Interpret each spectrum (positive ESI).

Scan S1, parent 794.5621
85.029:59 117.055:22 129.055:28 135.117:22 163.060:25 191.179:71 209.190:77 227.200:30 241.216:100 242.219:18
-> C41H80NO13+; most likely C41H76O13 as [M+NH4]+. No structure assigned. Elutes at 6.2 min.

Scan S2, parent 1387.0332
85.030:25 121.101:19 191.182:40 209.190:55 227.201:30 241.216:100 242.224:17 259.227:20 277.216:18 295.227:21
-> Not annotated. Elutes at 6.2 min.

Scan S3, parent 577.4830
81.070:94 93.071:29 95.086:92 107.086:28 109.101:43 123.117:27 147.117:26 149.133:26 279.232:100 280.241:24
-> Tentative composition C36H65O5+. Elutes at 6.3 min.

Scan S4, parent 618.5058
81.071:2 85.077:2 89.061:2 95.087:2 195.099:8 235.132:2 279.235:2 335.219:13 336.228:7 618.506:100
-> No confident match or formula. Elutes at 6.4 min.

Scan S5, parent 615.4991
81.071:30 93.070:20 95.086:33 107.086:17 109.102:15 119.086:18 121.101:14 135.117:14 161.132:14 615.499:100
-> The ion is C39H67O5+. Class: Glycerolipids. Elutes at 6.4 min.

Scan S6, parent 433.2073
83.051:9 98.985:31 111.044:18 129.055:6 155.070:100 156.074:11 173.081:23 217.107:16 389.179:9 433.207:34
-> The ion is C20H33O10+. This ion alone may not settle the call. Elutes at 6.5 min.

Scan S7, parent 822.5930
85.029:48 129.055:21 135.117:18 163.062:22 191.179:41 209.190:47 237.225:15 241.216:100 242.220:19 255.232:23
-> The ion is C43H84NO13+. Elutes at 6.5 min.

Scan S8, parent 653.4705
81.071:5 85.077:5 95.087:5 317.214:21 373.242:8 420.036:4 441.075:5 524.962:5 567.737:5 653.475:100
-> Unassigned. Elutes at 6.6 min.

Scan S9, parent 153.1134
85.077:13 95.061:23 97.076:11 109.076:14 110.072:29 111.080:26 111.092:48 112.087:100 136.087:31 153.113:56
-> The ion is C7H13N4+. Elutes at 6.6 min.

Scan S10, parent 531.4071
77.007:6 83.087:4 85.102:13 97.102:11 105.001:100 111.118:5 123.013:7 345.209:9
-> C30H59O5S+; most likely C30H58O5S as [M+H]+. No structure assigned. Class: Carboxylic acids and derivatives. Elutes at 6.6 min.
Possible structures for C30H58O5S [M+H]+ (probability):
Didodecyl 3,3'-sulphinylbispropionate, CCCCCCCCCCCCOC(=O)CC[S+]([O-])CCC(=O)OCCCCCCCCCCCC 0.44
CCCCCCCCCCCCOC(=O)CCSCCC(=O)OCCCCCCC(O)CCCCC 0.04
CCCCCCCCCCCCOC(=O)CCSCC(O)C(=O)OCCCCCCCCCCCC 0.03
CCCCCCCCCCCCOC(=O)CCSCCC(=O)OCCCCCCCCCCCCO (in silico) 0.03
other 0.46

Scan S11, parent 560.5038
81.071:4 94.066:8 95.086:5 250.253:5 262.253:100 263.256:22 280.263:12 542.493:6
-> C36H66NO3+; most likely C36H65NO3 as [M+H]+. No structure assigned. Class: Sphingolipids. Elutes at 6.7 min.

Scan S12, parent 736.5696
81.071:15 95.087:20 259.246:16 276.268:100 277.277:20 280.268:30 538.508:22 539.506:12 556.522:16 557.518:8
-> No confident match or formula. Elutes at 6.8 min.

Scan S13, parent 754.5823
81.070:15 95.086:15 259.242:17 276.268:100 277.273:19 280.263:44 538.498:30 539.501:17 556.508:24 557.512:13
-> C43H80NO9+; most likely C43H79NO9 as [M+H]+. No structure assigned. Elutes at 6.8 min.

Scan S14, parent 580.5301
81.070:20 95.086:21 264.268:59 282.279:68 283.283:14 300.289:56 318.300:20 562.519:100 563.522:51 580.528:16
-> The ion is C36H70NO4+. Elutes at 6.8 min.

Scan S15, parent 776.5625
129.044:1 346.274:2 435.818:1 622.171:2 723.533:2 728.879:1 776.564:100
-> No annotation. Elutes at 6.9 min.

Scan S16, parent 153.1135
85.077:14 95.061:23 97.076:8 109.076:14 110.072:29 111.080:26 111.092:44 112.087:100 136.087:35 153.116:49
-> The ion is C7H13N4+. Elutes at 7.0 min.

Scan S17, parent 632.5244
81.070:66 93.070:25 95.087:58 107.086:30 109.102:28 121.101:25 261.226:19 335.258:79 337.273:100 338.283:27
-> Tentative composition C39H70NO5+. Elutes at 7.1 min.

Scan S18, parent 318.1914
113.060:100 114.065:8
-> C15H28NO6+; most likely C15H24O6 as [M+NH4]+. No structure assigned. Elutes at 7.2 min.
Possible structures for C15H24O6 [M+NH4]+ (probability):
2-[2-(2-prop-2-enoyloxypropoxy)propoxy]propyl prop-2-enoate, C=CC(=O)OCC(C)OCC(C)OCC(C)OC(=O)C=C 0.15
C=C(C)C(=O)OCCOCCCOCCOC(=O)C(=C)C 0.11
3-[3-(3-prop-2-enoyloxypropoxy)propoxy]propyl prop-2-enoate, C=CC(=O)OCCCOCCCOCCCOC(=O)C=C 0.05
C=CC(=O)OC(C)COCC(C)OCC(C)OC(=O)C=C 0.04
other 0.65

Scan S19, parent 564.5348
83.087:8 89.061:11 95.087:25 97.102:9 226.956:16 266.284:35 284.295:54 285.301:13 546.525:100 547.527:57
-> C36H70NO3+; most likely C36H69NO3 as [M+H]+. No structure assigned. Class: Sphingolipids. Elutes at 7.5 min.

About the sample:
Organism or sample type: Zea mays
Instrument: Q-Exactive
Sample: method: Q-Exactive LC-MS/MS
Dataset: 3D-Maize I
Accession: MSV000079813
